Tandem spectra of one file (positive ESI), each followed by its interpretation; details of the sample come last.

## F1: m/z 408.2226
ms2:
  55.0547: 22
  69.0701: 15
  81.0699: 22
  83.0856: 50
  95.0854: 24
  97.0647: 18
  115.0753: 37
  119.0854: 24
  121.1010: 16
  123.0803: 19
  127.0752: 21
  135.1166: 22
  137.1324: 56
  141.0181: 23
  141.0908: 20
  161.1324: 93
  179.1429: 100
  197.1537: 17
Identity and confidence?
C18H34NO9+; most likely C18H30O9 as [M+NH4]+. No structure assigned. Estimated probability 0.97. Eluted at 3.7 min.
Peak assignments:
- 197.1537 C12H21O2+
- 179.1429 C12H19O+
- 161.1324 C12H17+
- 141.0908 C8H13O2+
- 141.0181 C6H5O4+
- 137.1324 C10H17+
- 135.1166 C10H15+
- 127.0752 C7H11O2+
- 123.0803 C8H11O+
- 121.1010 C9H13+
- 119.0854 C9H11+
- 115.0753 C6H11O2+
- 97.0647 C6H9O+
- 95.0854 C7H11+
- 83.0856 C6H11+
- 81.0699 C6H9+
- 69.0701 C5H9+
- 55.0547 C4H7+

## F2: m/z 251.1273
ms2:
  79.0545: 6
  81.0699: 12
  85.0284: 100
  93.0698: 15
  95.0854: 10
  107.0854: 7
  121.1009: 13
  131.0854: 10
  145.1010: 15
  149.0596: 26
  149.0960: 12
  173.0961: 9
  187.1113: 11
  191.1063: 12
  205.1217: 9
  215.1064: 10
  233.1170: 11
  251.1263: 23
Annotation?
The ion is C14H19O4+. Estimated probability 1.00. Eluted at 3.7 min.
Peak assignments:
- 251.1263 C14H19O4+ (precursor)
- 233.1170 C14H17O3+ loss of H2O
- 215.1064 C14H15O2+ loss of 2 H2O
- 205.1217 C13H17O2+ loss of CH2O2
- 191.1063 C12H15O2+ loss of C2H4O2
- 187.1113 C13H15O+ loss of CH2O2 + H2O
- 173.0961 C12H13O+ loss of C2H6O3
- 149.0960 C10H13O+ loss of C4H6O3
- 149.0596 C9H9O2+ loss of C5H10O2
- 145.1010 C11H13+ loss of C3H6O4
- 131.0854 C10H11+ loss of C4H8O4
- 121.1009 C9H13+ loss of C5H6O4
- 107.0854 C8H11+ loss of C6H8O4
- 95.0854 C7H11+ loss of C7H8O4
- 93.0698 C7H9+ loss of C7H10O4
- 85.0284 C4H5O2+ loss of C10H14O2
- 81.0699 C6H9+ loss of C8H10O4
- 79.0545 C6H7+ loss of C8H12O4

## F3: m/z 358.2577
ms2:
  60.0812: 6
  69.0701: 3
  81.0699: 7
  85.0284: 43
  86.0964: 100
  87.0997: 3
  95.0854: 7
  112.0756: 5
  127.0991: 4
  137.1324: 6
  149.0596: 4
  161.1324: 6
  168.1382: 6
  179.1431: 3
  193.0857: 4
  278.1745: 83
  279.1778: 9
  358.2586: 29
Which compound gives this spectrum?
CAR 12:1;O, C19H35NO5, [M+H]+; acylcarnitine by its class-specific fragments. Eluted at 3.7 min.
Peak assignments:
- 358.2586 C19H36NO5+ (precursor)
- 278.1745 C16H24NO3+ loss of C3H12O2
- 193.0857 C11H13O3+ loss of C8H23NO2
- 168.1382 C10H18NO+ loss of C9H18O4
- 161.1324 C12H17+ loss of C7H19NO5
- 149.0596 C9H9O2+
- 137.1324 C10H17+
- 112.0756 C6H10NO+
- 95.0854 C7H11+
- 86.0964 C5H12N+
- 85.0284 C4H5O2+
- 81.0699 C6H9+
- 60.0812 C3H10N+

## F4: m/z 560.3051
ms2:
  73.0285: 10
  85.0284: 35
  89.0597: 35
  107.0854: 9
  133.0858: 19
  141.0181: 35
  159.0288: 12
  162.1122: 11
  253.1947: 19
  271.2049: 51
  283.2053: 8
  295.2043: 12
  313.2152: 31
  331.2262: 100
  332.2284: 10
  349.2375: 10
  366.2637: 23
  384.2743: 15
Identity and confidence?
The ion is C27H46NO11+. Estimated probability 0.96. Eluted at 3.7 min.
Peak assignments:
- 384.2743 C21H38NO5+ loss of C6H8O6
- 366.2637 C21H36NO4+ loss of C6H10O7
- 349.2375 C21H33O4+
- 331.2262 C21H31O3+
- 295.2043 C21H27O+
- 283.2053 C20H27O+
- 271.2049 C19H27O+
- 253.1947 C19H25+
- 162.1122 C7H16NO3+
- 159.0288 C6H7O5+
- 141.0181 C6H5O4+
- 133.0858 C6H13O3+
- 107.0854 C8H11+
- 89.0597 C4H9O2+
- 85.0284 C4H5O2+
- 73.0285 C3H5O2+

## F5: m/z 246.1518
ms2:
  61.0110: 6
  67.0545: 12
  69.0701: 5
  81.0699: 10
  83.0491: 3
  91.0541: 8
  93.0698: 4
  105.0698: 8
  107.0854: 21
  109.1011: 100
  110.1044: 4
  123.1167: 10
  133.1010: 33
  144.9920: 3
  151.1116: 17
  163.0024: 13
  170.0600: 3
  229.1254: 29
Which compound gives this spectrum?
The ion is C12H24NO2S+. Estimated probability 0.97. Eluted at 3.7 min.
Peak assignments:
- 229.1254 C12H21O2S+ loss of NH3
- 151.1116 C10H15O+ loss of C2H9NOS
- 133.1010 C10H13+ loss of C2H11NO2S
- 123.1167 C9H15+ loss of C3H9NO2S
- 109.1011 C8H13+ loss of C4H11NO2S
- 107.0854 C8H11+ loss of C4H13NO2S
- 105.0698 C8H9+ loss of C4H15NO2S
- 93.0698 C7H9+ loss of C5H15NO2S
- 91.0541 C7H7+ loss of C5H17NO2S
- 81.0699 C6H9+ loss of C6H15NO2S
- 69.0701 C5H9+ loss of C7H15NO2S
- 67.0545 C5H7+ loss of C7H17NO2S
- 61.0110 C2H5S+ loss of C10H19NO2

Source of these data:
Source: Homo sapiens
Acquired on: Q Exactive
Study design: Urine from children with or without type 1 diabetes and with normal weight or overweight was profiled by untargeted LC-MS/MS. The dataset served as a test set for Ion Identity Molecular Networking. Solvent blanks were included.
This injection: method: C18 RP-UHPLC, positive mode, Q Exactive; clinical group: no diabetes, overweight; material: urine
Title: IIN - Seed Urine Data
Tags: Urine, Diabetes, Human
Repository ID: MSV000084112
